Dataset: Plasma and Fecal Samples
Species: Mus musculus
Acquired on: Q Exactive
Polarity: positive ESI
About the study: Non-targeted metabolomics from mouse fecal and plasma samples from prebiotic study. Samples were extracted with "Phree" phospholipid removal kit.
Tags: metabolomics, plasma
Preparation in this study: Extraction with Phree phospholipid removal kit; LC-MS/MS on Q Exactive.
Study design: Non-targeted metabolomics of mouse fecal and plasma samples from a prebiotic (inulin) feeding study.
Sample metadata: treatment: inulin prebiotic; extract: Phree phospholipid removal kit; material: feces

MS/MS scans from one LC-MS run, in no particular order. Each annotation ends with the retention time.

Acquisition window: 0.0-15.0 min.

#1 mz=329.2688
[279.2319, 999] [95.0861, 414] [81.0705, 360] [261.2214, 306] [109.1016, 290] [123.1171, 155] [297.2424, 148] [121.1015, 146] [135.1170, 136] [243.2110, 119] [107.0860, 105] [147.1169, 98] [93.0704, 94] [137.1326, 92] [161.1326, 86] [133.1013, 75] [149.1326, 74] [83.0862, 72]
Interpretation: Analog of 8-hydroxy-8-(3-octyloxiran-2-yl)octanoic acid (CCCCCCCCC1OC1C(O)CCCCCCC(=O)O); mass difference +14.0157, +CH2. (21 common, 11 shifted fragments) So [M+H]+ of C19H36O4. Suggests one more CH2 (methylated form or homolog). Treat the relationship as a lead only. Eluted at 7.4 min.
Peak assignments: 81.0705 = C6H9+ | 83.0862 = C6H11+ | 93.0704 = C7H9+ | 95.0861 = C7H11+ | 107.0860 = C8H11+ | 109.1016 = C8H13+ | 121.1015 = C9H13+ | 123.1171 = C9H15+ | 133.1013 = C10H13+ | 135.1170 = C10H15+ | 137.1326 = C10H17+ | 147.1169 = C11H15+ | 149.1326 = C11H17+ | 161.1326 = C12H17+ | 243.2110 = C18H27+ loss of CH10O4 | 261.2214 = C18H29O+ loss of CH8O3 | 279.2319 = C18H31O2+ loss of CH6O2

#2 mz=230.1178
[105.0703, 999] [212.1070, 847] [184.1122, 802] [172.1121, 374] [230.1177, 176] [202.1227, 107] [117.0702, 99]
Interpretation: Ion C14H16NO2+, likely [M+H]+ of C14H15NO2; structure open. (p = 0.99). Eluted at 6.1 min.
Peak assignments: 105.0703 = C8H9+ | 117.0702 = C9H9+ | 172.1121 = C12H14N+ loss of C2H2O2 | 184.1122 = C13H14N+ loss of CH2O2 | 202.1227 = C13H16NO+ loss of CO | 212.1070 = C14H14NO+ loss of H2O | 230.1177 = precursor
Chance of each structure for C14H15NO2 [M+H]+: Ganodine, O=Cc1ccc(CO)n1CCc1ccccc1 (0.30) | O=C(CO)c1cccn1CCc1ccccc1 (in silico) (0.06) | something else (0.64)

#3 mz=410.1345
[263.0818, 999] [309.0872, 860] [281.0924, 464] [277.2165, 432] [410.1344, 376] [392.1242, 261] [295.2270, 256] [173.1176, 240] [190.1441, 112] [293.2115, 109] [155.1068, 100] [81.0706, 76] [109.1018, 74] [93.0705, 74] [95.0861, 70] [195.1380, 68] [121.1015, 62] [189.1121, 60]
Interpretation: Ion C21H20N3O6+, likely [M+H]+ of C21H19N3O6; structure open. (p = 0.77). Eluted at 5.9 min.
Peak assignments: 81.0706 = C6H9+ | 93.0705 = C7H9+ | 95.0861 = C7H11+ | 109.1018 = C8H13+ | 121.1015 = C9H13+ | 263.0818 = C16H11N2O2+ | 281.0924 = C16H13N2O3+ | 309.0872 = C17H13N2O4+ | 392.1242 = C21H18N3O5+ loss of H2O | 410.1344 = precursor
Chance of each structure for C21H19N3O6 [M+H]+: CC(O)C(NC(=O)c1cc2c([nH]c3ccccc32)c(-c2ccc(CO)o2)n1)C(=O)O (in silico) (0.15) | something else (0.85)

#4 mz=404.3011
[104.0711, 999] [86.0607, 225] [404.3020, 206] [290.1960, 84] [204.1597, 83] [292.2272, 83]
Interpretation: Composition C21H42NO6+; not identified further. This ion alone may not settle the call. (p = 0.95). Eluted at 6.4 min.
Peak assignments: 86.0607 = C4H8NO+ | 104.0711 = C4H10NO2+ | 204.1597 = C10H22NO3+ | 290.1960 = C14H28NO5+ | 292.2272 = C18H30NO2+ | 404.3020 = precursor

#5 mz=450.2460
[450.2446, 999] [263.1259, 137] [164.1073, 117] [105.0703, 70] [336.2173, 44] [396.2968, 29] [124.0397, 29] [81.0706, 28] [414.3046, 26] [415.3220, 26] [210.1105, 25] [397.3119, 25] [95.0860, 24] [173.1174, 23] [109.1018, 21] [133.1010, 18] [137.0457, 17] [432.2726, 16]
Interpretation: Composition C22H37NNaO7+; not identified further. This ion alone may not settle the call. (p = 0.94). Eluted at 7.0 min.
Peak assignments: 81.0706 = C6H9+ | 95.0860 = C7H11+ | 105.0703 = C8H9+ | 109.1018 = C8H13+ | 124.0397 = C6H6NO2+ | 133.1010 = C10H13+ | 137.0457 = C4H9O5+ | 164.1073 = C10H14NO+ | 173.1174 = C9H17O3+ | 210.1105 = C9H17NNaO3+ | 263.1259 = C13H20NaO4+ | 336.2173 = C19H30NO4+ | 450.2446 = precursor

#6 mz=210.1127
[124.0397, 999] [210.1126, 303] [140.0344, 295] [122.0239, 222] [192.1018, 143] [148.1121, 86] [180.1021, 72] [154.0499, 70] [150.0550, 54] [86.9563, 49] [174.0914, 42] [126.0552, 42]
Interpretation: Ion C11H16NO3+, likely [M+H]+ of C11H15NO3; structure open. (p = 0.92). Eluted at 6.9 min.
Peak assignments: 122.0239 = C6H4NO2+ loss of C5H12O | 124.0397 = C6H6NO2+ loss of C5H10O | 126.0552 = C6H8NO2+ loss of C5H8O | 140.0344 = C6H6NO3+ loss of C5H10 | 148.1121 = C10H14N+ loss of CH2O3 | 150.0550 = C8H8NO2+ loss of C3H8O | 154.0499 = C7H8NO3+ loss of C4H8 | 174.0914 = C11H12NO+ loss of 2 H2O | 180.1021 = C10H14NO2+ loss of CH2O | 192.1018 = C11H14NO2+ loss of H2O | 210.1126 = precursor
Chance of each structure for C11H15NO3 [M+H]+: CC(C)CCOC(=O)c1cccnc1O (in silico) (0.14) | O=C(OCCCCCO)c1ccncc1 (in silico) (0.03) | something else (0.83)

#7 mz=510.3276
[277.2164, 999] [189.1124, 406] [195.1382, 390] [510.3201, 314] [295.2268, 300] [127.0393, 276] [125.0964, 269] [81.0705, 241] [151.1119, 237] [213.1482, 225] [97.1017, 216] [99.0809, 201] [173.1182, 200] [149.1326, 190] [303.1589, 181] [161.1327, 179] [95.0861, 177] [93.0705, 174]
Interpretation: Ion C24H48NO10+, likely [M+NH4]+ of C24H44O10; structure open. (p = 0.95). Eluted at 5.9 min.
Peak assignments: 81.0705 = C6H9+ | 93.0705 = C7H9+ | 95.0861 = C7H11+ | 97.1017 = C7H13+ | 99.0809 = C6H11O+ | 125.0964 = C8H13O+ | 127.0393 = C6H7O3+ | 149.1326 = C11H17+ | 151.1119 = C10H15O+ | 161.1327 = C12H17+ | 173.1182 = C9H17O3+ | 189.1124 = C9H17O4+ | 195.1382 = C12H19O2+ | 213.1482 = C12H21O3+ | 277.2164 = C18H29O2+

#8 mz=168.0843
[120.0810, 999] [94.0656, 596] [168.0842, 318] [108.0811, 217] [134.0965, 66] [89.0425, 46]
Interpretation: Tentative composition C9H14NS+. (p = 0.89). Eluted at 7.2 min.
Peak assignments: 89.0425 = C4H9S+ loss of C5H5N | 94.0656 = C6H8N+ loss of C3H6S | 108.0811 = C7H10N+ loss of C2H4S | 120.0810 = C8H10N+ loss of CH4S | 134.0965 = C9H12N+ loss of H2S | 168.0842 = precursor
Chance of each structure: 3-(3-methylsulfanylpropyl)pyridine, CSCCCc1cccnc1 as [M+H]+ (0.14) | [1-(3-methylsulfanylpropyl)pyrrol-2-yl]methanol, CSCCCn1cccc1CO as [M+H-H2O]+ (0.06) | something else (0.80)

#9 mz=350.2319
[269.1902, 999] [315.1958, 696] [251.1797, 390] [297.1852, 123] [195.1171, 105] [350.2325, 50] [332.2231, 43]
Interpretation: Composition C20H32NO4+; not identified further. (p = 1.00). Eluted at 6.8 min.
Peak assignments: 251.1797 = C19H23+ loss of CH9NO4 | 269.1902 = C19H25O+ loss of CH7NO3 | 297.1852 = C20H25O2+ loss of 2 H2O + NH3 | 315.1958 = C20H27O3+ loss of H2O + NH3 | 332.2231 = C20H30NO3+ loss of H2O | 350.2325 = precursor

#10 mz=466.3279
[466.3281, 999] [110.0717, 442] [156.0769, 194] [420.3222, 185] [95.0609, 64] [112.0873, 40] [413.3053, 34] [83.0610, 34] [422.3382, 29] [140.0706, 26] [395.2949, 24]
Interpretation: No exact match. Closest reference: FA 18:1 amide of histidine ([M+H]+ 420.3221), shifted by +46.0055 (+CH2O2). (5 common, 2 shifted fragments) Formula C25H43N3O5, [M+H]+. The scaffold is a hypothesis. Eluted at 6.6 min.
Peak assignments: 83.0610 = C4H7N2+ | 95.0609 = C5H7N2+ | 110.0717 = C5H8N3+ | 156.0769 = C6H10N3O2+ | 420.3222 = C24H42N3O3+ loss of CH2O2 | 466.3281 = precursor

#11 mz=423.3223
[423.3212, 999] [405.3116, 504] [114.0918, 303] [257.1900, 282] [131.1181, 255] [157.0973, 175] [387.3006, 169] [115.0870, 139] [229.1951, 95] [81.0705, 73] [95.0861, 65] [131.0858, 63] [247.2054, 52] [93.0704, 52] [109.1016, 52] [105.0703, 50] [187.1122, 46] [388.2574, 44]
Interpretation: Ion C24H43N2O4+, likely [M+H]+ of C24H42N2O4; structure open. (p = 0.88). Eluted at 7.1 min.
Peak assignments: 81.0705 = C6H9+ | 93.0704 = C7H9+ | 95.0861 = C7H11+ | 105.0703 = C8H9+ | 109.1016 = C8H13+ | 114.0918 = C6H12NO+ | 115.0870 = C5H11N2O+ | 131.0858 = C10H11+ | 131.1181 = C6H15N2O+ | 157.0973 = C7H13N2O2+ | 187.1122 = C13H15O+ | 229.1951 = C17H25+ | 247.2054 = C17H27O+ | 387.3006 = C24H39N2O2+ loss of 2 H2O | 405.3116 = C24H41N2O3+ loss of H2O | 423.3212 = precursor

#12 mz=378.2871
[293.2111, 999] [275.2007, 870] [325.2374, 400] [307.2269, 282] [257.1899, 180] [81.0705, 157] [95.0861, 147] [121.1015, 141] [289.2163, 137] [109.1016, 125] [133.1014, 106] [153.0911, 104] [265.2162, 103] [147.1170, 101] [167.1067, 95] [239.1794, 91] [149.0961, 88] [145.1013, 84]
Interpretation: Ion C19H40NO6+, likely [M+NH4]+ of C19H36O6; structure open. Likely class: Fatty Acyls. (p = 0.98). Eluted at 7.3 min.
Peak assignments: 81.0705 = C6H9+ | 95.0861 = C7H11+ | 109.1016 = C8H13+ | 121.1015 = C9H13+ | 133.1014 = C10H13+ | 145.1013 = C11H13+ | 147.1170 = C11H15+ | 149.0961 = C10H13O+ | 153.0911 = C9H13O2+ | 167.1067 = C10H15O2+ | 265.2162 = C17H29O2+ | 275.2007 = C18H27O2+ | 289.2163 = C19H29O2+ loss of H11NO4 | 293.2111 = C18H29O3+ loss of CH11NO3 | 307.2269 = C19H31O3+ loss of H9NO3 | 325.2374 = C19H33O4+ loss of 2 H2O + NH3

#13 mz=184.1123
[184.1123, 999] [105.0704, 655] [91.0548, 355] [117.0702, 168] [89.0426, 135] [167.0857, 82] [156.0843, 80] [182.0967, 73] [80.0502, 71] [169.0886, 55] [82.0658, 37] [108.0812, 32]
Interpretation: Composition C13H14N+; not identified further. (p = 0.99). Eluted at 6.4 min.
Peak assignments: 80.0502 = C5H6N+ | 82.0658 = C5H8N+ | 91.0548 = C7H7+ loss of C6H7N | 105.0704 = C8H9+ loss of C5H5N | 108.0812 = C7H10N+ loss of C6H4 | 117.0702 = C9H9+ loss of C4H5N | 167.0857 = C13H11+ loss of NH3 | 184.1123 = precursor

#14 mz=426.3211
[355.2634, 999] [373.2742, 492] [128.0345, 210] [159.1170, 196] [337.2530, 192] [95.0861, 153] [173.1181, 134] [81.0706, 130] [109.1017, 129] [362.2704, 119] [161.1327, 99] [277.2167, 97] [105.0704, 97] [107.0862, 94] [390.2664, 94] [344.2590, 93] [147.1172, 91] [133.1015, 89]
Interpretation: Composition C24H44NO5+; not identified further. Likely class: Steroids and steroid derivatives. (p = 1.00). Eluted at 6.9 min.
Peak assignments: 81.0706 = C6H9+ | 95.0861 = C7H11+ | 105.0704 = C8H9+ | 107.0862 = C8H11+ | 109.1017 = C8H13+ | 133.1015 = C10H13+ | 147.1172 = C11H15+ | 159.1170 = C12H15+ | 161.1327 = C12H17+ | 173.1181 = C9H17O3+ | 277.2167 = C18H29O2+ | 337.2530 = C24H33O+ loss of H11NO4 | 344.2590 = C22H34NO2+ loss of C2H10O3 | 355.2634 = C24H35O2+ loss of H9NO3 | 362.2704 = C22H36NO3+ loss of C2H8O2 | 373.2742 = C24H37O3+ loss of 2 H2O + NH3

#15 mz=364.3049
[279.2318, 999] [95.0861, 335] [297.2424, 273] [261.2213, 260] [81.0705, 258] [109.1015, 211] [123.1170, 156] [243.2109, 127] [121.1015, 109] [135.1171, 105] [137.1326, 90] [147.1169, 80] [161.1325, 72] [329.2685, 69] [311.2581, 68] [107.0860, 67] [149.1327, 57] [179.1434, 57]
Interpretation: Ion C19H42NO5+, likely [M+NH4]+ of C19H38O5; structure open. Likely class: Fatty Acyls. (p = 0.98). Eluted at 7.5 min.
Peak assignments: 81.0705 = C6H9+ | 95.0861 = C7H11+ | 107.0860 = C8H11+ | 109.1015 = C8H13+ | 121.1015 = C9H13+ | 123.1170 = C9H15+ | 135.1171 = C10H15+ | 137.1326 = C10H17+ | 147.1169 = C11H15+ | 149.1327 = C11H17+ | 161.1325 = C12H17+ | 179.1434 = C12H19O+ | 261.2213 = C18H29O+ | 279.2318 = C18H31O2+ loss of CH11NO3 | 297.2424 = C18H33O3+ loss of CH9NO2 | 311.2581 = C19H35O3+ loss of 2 H2O + NH3 | 329.2685 = C19H37O4+ loss of H2O + NH3

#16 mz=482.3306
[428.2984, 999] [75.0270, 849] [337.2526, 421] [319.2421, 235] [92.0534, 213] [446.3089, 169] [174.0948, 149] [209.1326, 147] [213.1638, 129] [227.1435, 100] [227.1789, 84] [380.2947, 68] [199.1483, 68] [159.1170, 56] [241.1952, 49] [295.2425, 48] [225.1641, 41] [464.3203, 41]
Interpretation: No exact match. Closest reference: Met-CA, CSCCC(NC(=O)CCC(C)C1CCC2C3C(O)CC4CC(O)CCC4(C)C3CC(O)C12C)C(=O)O ([M+H]+ 540.3353), shifted by -58.0055 (-C2H2O2). (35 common, 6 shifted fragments) Formula C27H47NO4S, [M+H]+. Treat the relationship as a lead only. Eluted at 7.6 min.
Peak assignments: 75.0270 = C3H7S+ | 92.0534 = C3H10NS+ | 159.1170 = C12H15+ | 174.0948 = C8H16NOS+ | 199.1483 = C15H19+ | 209.1326 = C16H17+ | 213.1638 = C16H21+ | 225.1641 = C17H21+ | 227.1435 = C16H19O+ | 227.1789 = C17H23+ | 241.1952 = C18H25+ | 319.2421 = C24H31+ | 337.2526 = C24H33O+ | 380.2947 = C26H38NO+ | 428.2984 = C27H42NOS+ loss of 3 H2O | 446.3089 = C27H44NO2S+ loss of 2 H2O

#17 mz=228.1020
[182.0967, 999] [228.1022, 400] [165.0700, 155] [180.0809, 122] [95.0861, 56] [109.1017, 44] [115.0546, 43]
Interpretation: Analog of 3-phenyl-2-pyrrolylpropanoic acid (O=C(O)C(Cc1ccccc1)n1cccc1); mass difference +12.0000, +C. 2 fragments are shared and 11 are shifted. Likely C14H13NO2, observed as [M+H]+. The scaffold is a hypothesis. Eluted at 7.0 min.
Peak assignments: 115.0546 = C9H7+ | 165.0700 = C13H9+ loss of CH5NO2 | 180.0809 = C13H10N+ loss of CH4O2 | 182.0967 = C13H12N+ loss of CH2O2 | 228.1022 = precursor

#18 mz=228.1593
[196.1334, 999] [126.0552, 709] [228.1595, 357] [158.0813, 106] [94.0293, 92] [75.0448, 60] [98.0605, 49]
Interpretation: Composition C12H22NO3+; not identified further. (p = 0.99). Eluted at 6.2 min.
Peak assignments: 75.0448 = C3H7O2+ | 94.0293 = C5H4NO+ | 98.0605 = C5H8NO+ | 126.0552 = C6H8NO2+ | 158.0813 = C7H12NO3+ loss of C5H10 | 196.1334 = C11H18NO2+ loss of CH4O | 228.1595 = precursor

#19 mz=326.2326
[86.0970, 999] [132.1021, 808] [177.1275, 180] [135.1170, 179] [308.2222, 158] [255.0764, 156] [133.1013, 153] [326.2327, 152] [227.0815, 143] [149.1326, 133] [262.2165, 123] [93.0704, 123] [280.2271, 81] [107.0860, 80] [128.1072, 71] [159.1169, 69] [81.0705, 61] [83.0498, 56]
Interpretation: Composition C18H32NO4+; not identified further. Likely class: Carboxylic acids and derivatives. (p = 1.00). Eluted at 6.6 min.
Peak assignments: 81.0705 = C6H9+ | 83.0498 = C5H7O+ | 86.0970 = C5H12N+ | 93.0704 = C7H9+ | 107.0860 = C8H11+ | 128.1072 = C7H14NO+ | 132.1021 = C6H14NO2+ | 133.1013 = C10H13+ | 135.1170 = C10H15+ | 149.1326 = C11H17+ | 159.1169 = C12H15+ | 177.1275 = C12H17O+ | 262.2165 = C17H28NO+ loss of CH2O2 + H2O | 280.2271 = C17H30NO2+ loss of CH2O2 | 308.2222 = C18H30NO3+ loss of H2O | 326.2327 = precursor
Chance of each structure for C18H31NO4 [M+H]+: N-<9,10-dihydrojasmonoyl>-(S)-isoleucine, CCCCCC1C(=O)CCC1CC(=O)NC(C(=O)O)C(C)CC (0.21) | something else (0.79)

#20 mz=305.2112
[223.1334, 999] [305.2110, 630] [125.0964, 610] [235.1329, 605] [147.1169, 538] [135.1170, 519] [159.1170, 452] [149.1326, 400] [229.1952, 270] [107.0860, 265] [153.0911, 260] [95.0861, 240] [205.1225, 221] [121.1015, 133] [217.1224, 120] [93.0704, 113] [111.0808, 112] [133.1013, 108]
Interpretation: Composition C19H29O3+; not identified further. (p = 1.00). Eluted at 7.3 min.
Peak assignments: 93.0704 = C7H9+ | 95.0861 = C7H11+ | 107.0860 = C8H11+ | 111.0808 = C7H11O+ | 121.1015 = C9H13+ | 125.0964 = C8H13O+ | 133.1013 = C10H13+ | 135.1170 = C10H15+ | 147.1169 = C11H15+ | 149.1326 = C11H17+ | 153.0911 = C9H13O2+ | 159.1170 = C12H15+ | 205.1225 = C13H17O2+ | 217.1224 = C14H17O2+ loss of C5H12O | 223.1334 = C13H19O3+ loss of C6H10 | 229.1952 = C17H25+ loss of C2H4O3 | 235.1329 = C14H19O3+ loss of C5H10 | 305.2110 = precursor

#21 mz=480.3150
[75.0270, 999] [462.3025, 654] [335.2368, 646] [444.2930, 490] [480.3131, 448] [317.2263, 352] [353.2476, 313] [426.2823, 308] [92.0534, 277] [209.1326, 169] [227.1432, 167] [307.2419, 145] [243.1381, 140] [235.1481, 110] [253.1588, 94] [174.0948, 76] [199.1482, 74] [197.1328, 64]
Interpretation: Composition C27H46NO4S+; not identified further. Likely class: Steroids and steroid derivatives. (p = 0.99). Eluted at 7.1 min.
Peak assignments: 75.0270 = C3H7S+ | 92.0534 = C3H10NS+ | 174.0948 = C8H16NOS+ | 197.1328 = C15H17+ | 199.1482 = C15H19+ | 209.1326 = C16H17+ | 227.1432 = C16H19O+ | 235.1481 = C18H19+ | 243.1381 = C16H19O2+ | 253.1588 = C18H21O+ | 317.2263 = C24H29+ | 335.2368 = C24H31O+ | 353.2476 = C24H33O2+ | 426.2823 = C27H40NOS+ loss of 3 H2O | 444.2930 = C27H42NO2S+ loss of 2 H2O | 462.3025 = C27H44NO3S+ loss of H2O | 480.3131 = precursor

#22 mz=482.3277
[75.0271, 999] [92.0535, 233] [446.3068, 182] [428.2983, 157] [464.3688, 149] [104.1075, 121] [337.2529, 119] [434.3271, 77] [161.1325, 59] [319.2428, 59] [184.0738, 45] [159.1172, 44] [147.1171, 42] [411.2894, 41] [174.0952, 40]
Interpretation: Ion C27H48NO4S+, likely [M+H]+ of C27H47NO4S; structure open. Likely class: Steroids and steroid derivatives. (p = 0.94). Eluted at 6.8 min.
Peak assignments: 75.0271 = C3H7S+ | 92.0535 = C3H10NS+ | 104.1075 = C5H14NO+ | 147.1171 = C11H15+ | 159.1172 = C12H15+ | 161.1325 = C12H17+ | 174.0952 = C8H16NOS+ | 319.2428 = C24H31+ | 337.2529 = C24H33O+ | 428.2983 = C27H42NOS+ loss of 3 H2O | 434.3271 = C26H44NO4+ loss of CH4S
Chance of each structure for C27H47NO4S [M+H]+: CSCCNC(=O)CCC(C)C1CCC2C3C(O)CC4CC(O)CCC4(C)C3CC(O)C12C (0.45) | CSCCNC(=O)CCC(C)C1CCC2C3C(O)C(O)C4CC(O)CCC4(C)C3CCC12C (0.14) | CSCCNC(=O)CCC(C)C1C(O)CC2C3C(O)CC4CC(O)CCC4(C)C3CCC21C (in silico) (0.03) | something else (0.38)

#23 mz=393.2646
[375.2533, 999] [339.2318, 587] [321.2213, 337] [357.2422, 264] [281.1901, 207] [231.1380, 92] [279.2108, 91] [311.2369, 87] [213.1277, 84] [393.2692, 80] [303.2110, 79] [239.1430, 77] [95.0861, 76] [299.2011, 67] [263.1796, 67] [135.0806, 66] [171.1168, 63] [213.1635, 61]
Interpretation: Ion C23H37O5+, likely [M+H]+ of C23H36O5; structure open. (p = 0.92). Eluted at 6.2 min.
Peak assignments: 95.0861 = C7H11+ | 135.0806 = C9H11O+ | 171.1168 = C13H15+ | 213.1277 = C15H17O+ | 213.1635 = C16H21+ | 231.1380 = C15H19O2+ | 263.1796 = C20H23+ | 279.2108 = C21H27+ | 281.1901 = C20H25O+ | 299.2011 = C20H27O2+ loss of C3H10O3 | 303.2110 = C23H27+ loss of H10O5 | 311.2369 = C22H31O+ loss of CH6O4 | 321.2213 = C23H29O+ loss of H8O4 | 339.2318 = C23H31O2+ loss of 3 H2O | 357.2422 = C23H33O3+ loss of 2 H2O | 375.2533 = C23H35O4+ loss of H2O
Chance of each structure for C23H36O5 [M+H]+: CC(CC(=O)O)C1CCC2C3C(=O)CC4CC(O)CCC4(C)C3CC(O)C12C (0.17) | 20,22-dihydrodigoxigenin, CC12CCC(O)CC1CCC1C2CC(O)C2(C)C(C3COC(=O)C3)CCC12O (0.12) | something else (0.71)

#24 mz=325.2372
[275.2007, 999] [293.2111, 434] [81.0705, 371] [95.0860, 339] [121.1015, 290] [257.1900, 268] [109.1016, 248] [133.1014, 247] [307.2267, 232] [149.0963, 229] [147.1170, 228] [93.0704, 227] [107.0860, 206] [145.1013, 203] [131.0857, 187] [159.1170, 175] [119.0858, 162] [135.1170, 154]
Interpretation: Composition C19H33O4+; not identified further. (p = 1.00). Eluted at 7.3 min.
Peak assignments: 81.0705 = C6H9+ | 93.0704 = C7H9+ | 95.0860 = C7H11+ | 107.0860 = C8H11+ | 109.1016 = C8H13+ | 119.0858 = C9H11+ | 121.1015 = C9H13+ | 131.0857 = C10H11+ | 133.1014 = C10H13+ | 135.1170 = C10H15+ | 145.1013 = C11H13+ | 147.1170 = C11H15+ | 149.0963 = C10H13O+ | 159.1170 = C12H15+ | 257.1900 = C18H25O+ loss of CH8O3 | 275.2007 = C18H27O2+ loss of CH6O2 | 293.2111 = C18H29O3+ loss of CH4O | 307.2267 = C19H31O3+ loss of H2O

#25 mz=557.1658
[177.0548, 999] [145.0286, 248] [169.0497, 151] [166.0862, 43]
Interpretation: Composition C28H29O12+; not identified further. Likely class: Cinnamic acids and derivatives. (p = 0.91). Eluted at 7.2 min.
Peak assignments: 145.0286 = C9H5O2+ | 169.0497 = C8H9O4+ | 177.0548 = C10H9O3+

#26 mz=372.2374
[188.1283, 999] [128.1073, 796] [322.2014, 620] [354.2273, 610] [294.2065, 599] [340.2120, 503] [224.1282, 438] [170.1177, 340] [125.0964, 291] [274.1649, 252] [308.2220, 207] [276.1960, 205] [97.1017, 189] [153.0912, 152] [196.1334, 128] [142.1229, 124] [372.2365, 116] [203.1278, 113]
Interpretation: Ion C19H34NO6+, likely [M+H]+ of C19H33NO6; structure open. (p = 0.95). Eluted at 7.6 min.
Peak assignments: 97.1017 = C7H13+ | 125.0964 = C8H13O+ | 128.1073 = C7H14NO+ | 142.1229 = C8H16NO+ | 153.0912 = C9H13O2+ | 170.1177 = C9H16NO2+ | 188.1283 = C9H18NO3+ | 196.1334 = C11H18NO2+ | 203.1278 = C10H19O4+ | 224.1282 = C12H18NO3+ | 274.1649 = C13H24NO5+ loss of C6H10O | 276.1960 = C17H26NO2+ loss of C2H8O4 | 294.2065 = C17H28NO3+ loss of C2H6O3 | 308.2220 = C18H30NO3+ loss of CH2O2 + H2O | 322.2014 = C18H28NO4+ loss of CH6O2 | 340.2120 = C18H30NO5+ loss of CH4O | 354.2273 = C19H32NO5+ loss of H2O | 372.2365 = precursor
